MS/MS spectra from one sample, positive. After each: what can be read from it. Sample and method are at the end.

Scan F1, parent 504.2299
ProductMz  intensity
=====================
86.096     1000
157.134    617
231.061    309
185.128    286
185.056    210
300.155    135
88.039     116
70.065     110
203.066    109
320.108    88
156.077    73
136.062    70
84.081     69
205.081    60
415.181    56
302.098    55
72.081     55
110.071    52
Likely formula C20H33N5O10 ([M+H]+, ion C20H34N5O10+). Class: Polypeptides. Observed at 447 s.
Peaks: 415.181 = C17H27N4O8+ loss of C3H7NO2; 320.108 = C11H18N3O8+; 302.098 = C11H16N3O7+; 300.155 = C13H22N3O5+; 231.061 = C8H11N2O6+; 205.081 = C7H13N2O5+; 203.066 = C7H11N2O5+; 185.128 = C9H17N2O2+; 185.056 = C7H9N2O4+; 157.134 = C8H17N2O+; 156.077 = C6H10N3O2+; 136.062 = C5H6N5+; 110.071 = C5H8N3+; 88.039 = C3H6NO2+; 86.096 = C5H12N+; 84.081 = C5H10N+; 72.081 = C4H10N+; 70.065 = C4H8N+
Chance of each structure for C20H33N5O10 [M+H]+: CC(C)CC(NC(=O)C(C)N)C(=O)NC(CC(=O)O)C(=O)NC(CC(=O)O)C(=O)NC(C)C(=O)O (in silico): 0.12; other: 0.88

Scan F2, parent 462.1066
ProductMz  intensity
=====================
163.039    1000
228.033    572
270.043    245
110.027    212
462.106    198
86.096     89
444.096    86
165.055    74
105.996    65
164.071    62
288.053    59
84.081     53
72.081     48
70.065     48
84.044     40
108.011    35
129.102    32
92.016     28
Likely formula C18H23NO11S ([M+H]+, ion C18H24NO11S+). Observed at 450 s.
Peaks: 462.106 = C18H24NO11S+ (precursor); 444.096 = C18H22NO10S+ loss of H2O; 288.053 = C11H14NO6S+; 270.043 = C11H12NO5S+; 228.033 = C9H10NO4S+; 165.055 = C9H9O3+; 164.071 = C9H10NO2+; 163.039 = C9H7O3+; 110.027 = C2H8NO2S+; 105.996 = C2H4NO2S+; 86.096 = C5H12N+; 84.081 = C5H10N+; 84.044 = C4H6NO+; 72.081 = C4H10N+; 70.065 = C4H8N+

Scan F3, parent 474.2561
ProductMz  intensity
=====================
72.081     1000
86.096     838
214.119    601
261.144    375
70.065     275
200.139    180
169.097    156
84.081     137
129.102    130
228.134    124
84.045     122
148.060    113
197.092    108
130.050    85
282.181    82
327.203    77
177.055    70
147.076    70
Likely formula C20H35N5O8 ([M+H]+, ion C20H36N5O8+). Class: Polypeptides. Observed at 457 s.
Peaks: 282.181 = C14H24N3O3+; 261.144 = C11H21N2O5+; 228.134 = C10H18N3O3+; 214.119 = C9H16N3O3+; 200.139 = C9H18N3O2+; 197.092 = C9H13N2O3+; 177.055 = C10H9O3+; 169.097 = C8H13N2O2+; 148.060 = C5H10NO4+; 147.076 = C5H11N2O3+; 130.050 = C5H8NO3+; 129.102 = C6H13N2O+; 86.096 = C5H12N+; 84.081 = C5H10N+; 84.045 = C4H6NO+; 72.081 = C4H10N+; 70.065 = C4H8N+

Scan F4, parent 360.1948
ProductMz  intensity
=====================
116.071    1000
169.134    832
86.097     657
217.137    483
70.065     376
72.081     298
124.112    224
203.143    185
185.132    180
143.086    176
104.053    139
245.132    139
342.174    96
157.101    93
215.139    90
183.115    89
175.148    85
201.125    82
Likely formula C16H29N3O4S ([M+H]+, ion C16H30N3O4S+). Class: Carboxylic acids and derivatives. Observed at 469 s.
Peaks: 245.132 = C11H21N2O2S+; 217.137 = C10H21N2OS+; 215.139 = C10H19N2O3+; 203.143 = C14H19O+; 185.132 = C14H17+; 175.148 = C13H19+; 169.134 = C9H17N2O+; 157.101 = C12H13+; 143.086 = C11H11+; 124.112 = C8H14N+; 116.071 = C5H10NO2+; 104.053 = C4H10NS+; 86.097 = C5H12N+; 72.081 = C4H10N+; 70.065 = C4H8N+
Chance of each structure for C16H29N3O4S [M+H]+: Leu-Met-Pro, CSCCC(NC(=O)C(N)CC(C)C)C(=O)N1CCCC1C(=O)O: 0.13; other: 0.87

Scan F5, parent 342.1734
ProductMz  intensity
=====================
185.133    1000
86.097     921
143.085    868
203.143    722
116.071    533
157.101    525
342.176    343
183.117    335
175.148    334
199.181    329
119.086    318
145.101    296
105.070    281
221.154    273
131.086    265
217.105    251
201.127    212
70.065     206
Best ion formula, uncertain: C17H28NO4S+. Observed at 472 s.
Peaks: 342.176 = C17H28NO4S+ (precursor); 221.154 = C14H21O2+; 217.105 = C14H17S+; 203.143 = C14H19O+; 201.127 = C14H17O+; 185.133 = C14H17+; 183.117 = C14H15+; 175.148 = C13H19+; 157.101 = C12H13+; 145.101 = C11H13+; 143.085 = C11H11+; 131.086 = C10H11+; 119.086 = C9H11+; 116.071 = C5H10NO2+; 105.070 = C8H9+; 86.097 = C5H12N+; 70.065 = C4H8N+

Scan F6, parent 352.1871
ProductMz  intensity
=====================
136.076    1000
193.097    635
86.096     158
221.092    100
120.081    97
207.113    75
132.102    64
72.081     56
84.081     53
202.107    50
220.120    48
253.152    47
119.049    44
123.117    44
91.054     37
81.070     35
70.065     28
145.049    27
Likely formula C17H25N3O5 ([M+H]+, ion C17H26N3O5+). Observed at 473 s.
Peaks: 221.092 = C11H13N2O3+; 207.113 = C11H15N2O2+; 202.107 = C9H16NO4+; 193.097 = C10H13N2O2+; 136.076 = C8H10NO+; 132.102 = C6H14NO2+; 123.117 = C9H15+; 120.081 = C8H10N+; 119.049 = C8H7O+; 86.096 = C5H12N+; 84.081 = C5H10N+; 72.081 = C4H10N+
Chance of each structure for C17H25N3O5 [M+H]+: Gly-Tyr-Ile, CCC(C)C(NC(=O)C(Cc1ccc(O)cc1)NC(=O)CN)C(=O)O: 0.11; Gly-Tyr-Leu, CC(C)CC(NC(=O)C(Cc1ccc(O)cc1)NC(=O)CN)C(=O)O: 0.10; other: 0.79

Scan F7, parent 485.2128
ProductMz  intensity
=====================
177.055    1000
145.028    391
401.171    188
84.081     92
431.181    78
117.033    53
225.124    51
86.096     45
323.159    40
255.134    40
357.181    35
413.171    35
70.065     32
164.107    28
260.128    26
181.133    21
Likely formula C22H32N2O10 ([M+H]+, ion C22H33N2O10+). Observed at 478 s.
Peaks: 431.181 = C22H27N2O7+ loss of 3 H2O; 401.171 = C21H25N2O6+ loss of CH8O4; 225.124 = C11H17N2O3+; 177.055 = C10H9O3+; 145.028 = C9H5O2+; 117.033 = C8H5O+; 86.096 = C5H12N+; 84.081 = C5H10N+

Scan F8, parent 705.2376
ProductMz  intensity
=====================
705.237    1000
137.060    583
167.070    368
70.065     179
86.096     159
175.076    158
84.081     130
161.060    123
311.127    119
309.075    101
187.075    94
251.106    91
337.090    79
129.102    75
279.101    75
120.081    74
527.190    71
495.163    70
The ion is best explained as C26H45N2O18S+. Observed at 491 s.
Peaks: 705.237 = C26H45N2O18S+ (precursor); 527.190 = C20H35N2O12S+; 495.163 = C19H31N2O11S+; 187.075 = C12H11O2+; 175.076 = C11H11O2+; 167.070 = C9H11O3+; 161.060 = C10H9O2+; 137.060 = C8H9O2+; 129.102 = C6H13N2O+; 120.081 = C8H10N+; 86.096 = C5H12N+; 84.081 = C5H10N+; 70.065 = C4H8N+

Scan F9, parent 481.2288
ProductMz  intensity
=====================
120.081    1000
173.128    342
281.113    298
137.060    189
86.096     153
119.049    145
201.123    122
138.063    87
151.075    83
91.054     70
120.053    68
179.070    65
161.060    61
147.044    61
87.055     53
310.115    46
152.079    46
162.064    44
Likely formula C22H32N4O8 ([M+H]+, ion C22H33N4O8+). Class: Polypeptides. Observed at 493 s.
Peaks: 281.113 = C13H17N2O5+; 201.123 = C9H17N2O3+; 179.070 = C10H11O3+; 173.128 = C8H17N2O2+; 161.060 = C10H9O2+; 151.075 = C9H11O2+; 147.044 = C9H7O2+; 137.060 = C8H9O2+; 120.081 = C8H10N+; 119.049 = C8H7O+; 91.054 = C7H7+; 87.055 = C3H7N2O+; 86.096 = C5H12N+
Chance of each structure for C22H32N4O8 [M+H]+: CC(C)CC(NC(=O)C(N)CO)C(=O)NC(Cc1ccccc1)C(=O)NC(CC(=O)O)C(=O)O (in silico): 0.15; CCC(C)C(NC(=O)C(N)CO)C(=O)NC(Cc1ccccc1)C(=O)NC(CC(=O)O)C(=O)O (in silico): 0.06; other: 0.79

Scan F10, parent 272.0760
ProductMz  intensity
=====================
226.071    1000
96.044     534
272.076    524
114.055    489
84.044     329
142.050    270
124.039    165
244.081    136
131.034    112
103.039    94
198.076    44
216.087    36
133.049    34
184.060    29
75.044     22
Ion formula C11H14NO7+; adduct and structure open. Observed at 495 s.
Peaks: 272.076 = C11H14NO7+ (precursor); 244.081 = C10H14NO6+ loss of CO; 226.071 = C10H12NO5+ loss of CH2O2; 198.076 = C9H12NO4+ loss of C2H2O3; 142.050 = C6H8NO3+; 131.034 = C5H7O4+; 124.039 = C6H6NO2+; 114.055 = C5H8NO2+; 103.039 = C4H7O3+; 96.044 = C5H6NO+; 84.044 = C4H6NO+

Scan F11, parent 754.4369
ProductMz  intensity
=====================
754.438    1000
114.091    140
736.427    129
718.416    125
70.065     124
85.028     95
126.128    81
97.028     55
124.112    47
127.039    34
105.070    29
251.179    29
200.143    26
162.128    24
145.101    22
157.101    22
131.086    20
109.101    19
Likely formula C39H63NO13 ([M+H]+, ion C39H64NO13+). Class: Steroids and steroid derivatives. Observed at 501 s.
Peaks: 754.438 = C39H64NO13+ (precursor); 736.427 = C39H62NO12+ loss of H2O; 718.416 = C39H60NO11+ loss of 2 H2O; 251.179 = C19H23+; 200.143 = C14H18N+; 162.128 = C11H16N+; 157.101 = C12H13+; 145.101 = C11H13+; 131.086 = C10H11+; 127.039 = C6H7O3+; 126.128 = C8H16N+; 124.112 = C8H14N+; 114.091 = C6H12NO+; 109.101 = C8H13+; 105.070 = C8H9+; 97.028 = C5H5O2+; 85.028 = C4H5O2+; 70.065 = C4H8N+
Chance of each structure for C39H63NO13 [M+H]+: CC1CCC2(NC1)OC1CC3C4CC=C5CC(OC6OC(CO)C(OC7OC(CO)C(O)C(O)C7O)C(O)C6O)CCC5(C)C4CC(O)C3(C)C1C2C (in silico): 0.15; other: 0.85

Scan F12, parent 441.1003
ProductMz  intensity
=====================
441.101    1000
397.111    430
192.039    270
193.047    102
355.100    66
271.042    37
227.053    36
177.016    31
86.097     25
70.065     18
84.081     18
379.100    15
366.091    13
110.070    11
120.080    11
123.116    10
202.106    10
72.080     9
Likely formula C17H22O12 ([M+Na]+, ion C17H22NaO12+). Class: Organooxygen compounds. Observed at 503 s.
Peaks: 441.101 = C17H22NaO12+ (precursor); 397.111 = C16H22NaO10+ loss of CO2; 355.100 = C14H20NaO9+ loss of C3H2O3; 271.042 = C9H12NaO8+; 227.053 = C8H12NaO6+; 193.047 = C8H10NaO4+; 192.039 = C8H9NaO4+•; 177.016 = C7H6NaO4+
Chance of each structure for C17H22O12 [M+Na]+: COc1cc(O)cc(OC)c1OC1OC(COC(=O)CC(=O)O)C(O)C(O)C1O (in silico): 0.13; COc1cc(OC2OC(COC(=O)CC(=O)O)C(O)C(O)C2O)cc(OC)c1O (in silico): 0.11; other: 0.76

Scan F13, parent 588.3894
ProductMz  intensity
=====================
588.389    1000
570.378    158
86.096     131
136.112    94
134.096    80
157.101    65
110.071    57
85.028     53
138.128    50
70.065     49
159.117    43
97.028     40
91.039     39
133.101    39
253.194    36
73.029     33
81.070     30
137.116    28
Best ion formula, uncertain: C34H54NO7+. Observed at 506 s.
Peaks: 588.389 = C34H54NO7+ (precursor); 570.378 = C34H52NO6+ loss of H2O; 253.194 = C19H25+; 159.117 = C12H15+; 157.101 = C12H13+; 138.128 = C9H16N+; 136.112 = C9H14N+; 134.096 = C9H12N+; 133.101 = C10H13+; 97.028 = C5H5O2+; 91.039 = C3H7O3+; 86.096 = C5H12N+; 85.028 = C4H5O2+; 81.070 = C6H9+; 73.029 = C3H5O2+; 70.065 = C4H8N+

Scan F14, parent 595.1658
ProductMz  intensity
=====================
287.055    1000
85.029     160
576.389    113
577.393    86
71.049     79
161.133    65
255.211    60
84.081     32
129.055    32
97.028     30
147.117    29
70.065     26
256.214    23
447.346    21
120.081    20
C27H30O15, [M+H]+: kaempferol-3-O-rutinoside or an isomer (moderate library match). CC1OC(OCC2OC(Oc3c(-c4ccc(O)cc4)oc4cc(O)cc(O)c4c3=O)C(O)C(O)C2O)C(O)C(O)C1O Alternative with the same formula: Kaempferol-3-O-glucoside-3''-rhamnoside (CC1OC(OC2C(O)C(CO)OC(Oc3c(-c4ccc(O)cc4)oc4cc(O)cc(O)c4c3=O)C2O)C(O)C(O)C1O). Compound class: Phenylpropanoids and polyketides > Flavonoids. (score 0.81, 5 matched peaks). Observed at 509 s.
Peaks: 287.055 = C15H11O6+; 129.055 = C6H9O3+; 97.028 = C5H5O2+; 85.029 = C4H5O2+; 71.049 = C4H7O+

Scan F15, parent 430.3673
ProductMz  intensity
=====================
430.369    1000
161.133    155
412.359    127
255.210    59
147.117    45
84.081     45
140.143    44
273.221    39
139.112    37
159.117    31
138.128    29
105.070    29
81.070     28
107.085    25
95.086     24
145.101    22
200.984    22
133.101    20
Likely formula C28H47NO2 ([M+H]+, ion C28H48NO2+). Class: Steroids and steroid derivatives. Observed at 523 s.
Peaks: 430.369 = C28H48NO2+ (precursor); 412.359 = C28H46NO+ loss of H2O; 273.221 = C19H29O+; 255.210 = C19H27+; 161.133 = C12H17+; 159.117 = C12H15+; 147.117 = C11H15+; 145.101 = C11H13+; 140.143 = C9H18N+; 139.112 = C9H15O+; 138.128 = C9H16N+; 133.101 = C10H13+; 107.085 = C8H11+; 105.070 = C8H9+; 95.086 = C7H11+; 84.081 = C5H10N+; 81.070 = C6H9+
Chance of each structure for C28H47NO2 [M+H]+: 28-Methylspirosolan-3-ol, CC1CCC2(OC3CC4C5CCC6CC(O)CCC6(C)C5CCC4(C)C3C2C)N(C)C1: 0.20; CCC1C2C(CC3C4CCC5CC(O)CCC5(C)C4CCC32C)OC12CCC(C)CN2: 0.13; COC1CCC2(C)C(CCC3C2CCC2(C)C3CC3OC4(CCC(C)CN4)C(C)C32)C1: 0.08; other: 0.59

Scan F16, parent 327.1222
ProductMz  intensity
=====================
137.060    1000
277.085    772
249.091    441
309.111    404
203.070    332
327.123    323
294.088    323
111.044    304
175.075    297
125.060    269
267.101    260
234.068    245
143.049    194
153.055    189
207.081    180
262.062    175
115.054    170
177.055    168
Ion formula C19H19O5+; adduct and structure open. Observed at 527 s.
Peaks: 327.123 = C19H19O5+ (precursor); 309.111 = C19H17O4+ loss of H2O; 294.088 = C18H14O4+•; 277.085 = C18H13O3+ loss of CH6O2; 267.101 = C17H15O3+ loss of C2H4O2; 262.062 = C17H10O3+•; 249.091 = C17H13O2+ loss of C2H6O3; 234.068 = C16H10O2+•; 207.081 = C15H11O+; 203.070 = C12H11O3+; 177.055 = C10H9O3+; 175.075 = C11H11O2+; 153.055 = C8H9O3+; 143.049 = C10H7O+; 137.060 = C8H9O2+; 125.060 = C7H9O2+; 115.054 = C9H7+; 111.044 = C6H7O2+

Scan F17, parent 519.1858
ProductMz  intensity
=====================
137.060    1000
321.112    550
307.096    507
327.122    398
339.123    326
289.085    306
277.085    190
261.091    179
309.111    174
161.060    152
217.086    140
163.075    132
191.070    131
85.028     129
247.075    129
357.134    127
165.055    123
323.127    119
Ion formula C26H31O11+; adduct and structure open. Observed at 538 s.
Peaks: 357.134 = C20H21O6+; 339.123 = C20H19O5+; 327.122 = C19H19O5+; 323.127 = C20H19O4+; 321.112 = C20H17O4+; 309.111 = C19H17O4+; 307.096 = C19H15O4+; 277.085 = C18H13O3+; 261.091 = C18H13O2+; 247.075 = C17H11O2+; 217.086 = C13H13O3+; 191.070 = C11H11O3+; 165.055 = C9H9O3+; 163.075 = C10H11O2+; 161.060 = C10H9O2+; 137.060 = C8H9O2+; 85.028 = C4H5O2+

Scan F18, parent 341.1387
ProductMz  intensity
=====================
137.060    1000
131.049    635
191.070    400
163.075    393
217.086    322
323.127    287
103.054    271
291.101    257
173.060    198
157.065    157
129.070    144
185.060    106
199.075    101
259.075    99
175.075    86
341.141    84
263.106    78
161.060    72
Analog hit: Cyclovalone | COc1cc(C=C2CCCC(=Cc3ccc(O)c(OC)c3)C2=O)ccc1O | [M+H]+ | delta -26.0157 | -C2H2. That gives C20H20O5 ([M+H]+). Likely change: C2H2 fewer. The scaffold is a hypothesis. Observed at 538 s.
Peaks: 341.141 = C20H21O5+ (precursor); 323.127 = C20H19O4+ loss of H2O; 291.101 = C19H15O3+ loss of CH6O2; 263.106 = C18H15O2+ loss of C2H6O3; 259.075 = C18H11O2+ loss of C2H10O3; 217.086 = C13H13O3+; 199.075 = C13H11O2+; 191.070 = C11H11O3+; 185.060 = C12H9O2+; 175.075 = C11H11O2+; 163.075 = C10H11O2+; 161.060 = C10H9O2+; 157.065 = C11H9O+; 137.060 = C8H9O2+; 131.049 = C9H7O+; 129.070 = C10H9+; 103.054 = C8H7+

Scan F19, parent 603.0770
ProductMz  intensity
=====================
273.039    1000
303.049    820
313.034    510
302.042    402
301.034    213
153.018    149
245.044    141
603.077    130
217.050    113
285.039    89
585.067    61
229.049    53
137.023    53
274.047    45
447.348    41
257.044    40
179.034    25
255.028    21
Ion formula C30H19O14+; adduct and structure open. Class: Flavonoids. Observed at 546 s.
Peaks: 603.077 = C30H19O14+ (precursor); 585.067 = C30H17O13+ loss of H2O; 313.034 = C16H9O7+; 303.049 = C15H11O7+; 302.042 = C15H10O7+•; 301.034 = C15H9O7+; 285.039 = C15H9O6+; 273.039 = C14H9O6+; 245.044 = C13H9O5+; 229.049 = C13H9O4+; 217.050 = C12H9O4+; 153.018 = C7H5O4+; 137.023 = C7H5O3+

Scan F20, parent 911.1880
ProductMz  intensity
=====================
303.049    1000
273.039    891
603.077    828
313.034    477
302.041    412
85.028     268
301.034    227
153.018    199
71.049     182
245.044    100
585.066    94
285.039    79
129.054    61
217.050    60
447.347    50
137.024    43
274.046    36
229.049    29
Likely formula C42H38O23 ([M+H]+, ion C42H39O23+). Class: Flavonoids. Observed at 546 s.
Peaks: 603.077 = C30H19O14+; 585.066 = C30H17O13+; 313.034 = C16H9O7+; 303.049 = C15H11O7+; 302.041 = C15H10O7+•; 301.034 = C15H9O7+; 285.039 = C15H9O6+; 273.039 = C14H9O6+; 245.044 = C13H9O5+; 217.050 = C12H9O4+; 153.018 = C7H5O4+; 137.024 = C7H5O3+; 129.054 = C6H9O3+; 85.028 = C4H5O2+; 71.049 = C4H7O+
Chance of each structure for C42H38O23 [M+H]+: CC1OC(OCC2OC(Oc3c(-c4ccc(O)c(O)c4)oc4c(C56OC5(c5ccc(O)c(O)c5)Oc5cc(O)cc(O)c5C6=O)c(O)cc(O)c4c3=O)C(O)C(O)C2O)C(O)C(O)C1O (in silico): 0.16; other: 0.84

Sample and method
Species: Solanum lycopersicum
Instrument: Q Exactive
Study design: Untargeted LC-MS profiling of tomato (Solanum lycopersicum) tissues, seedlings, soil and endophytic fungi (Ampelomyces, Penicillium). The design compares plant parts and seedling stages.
Sample metadata: extract: methanol-water (1:1); method: Scherzo column, positive ESI, Q Exactive; material: Stem
Project: Tomato Endophyte Positive Mode
Tags: Tomato, Endophyte
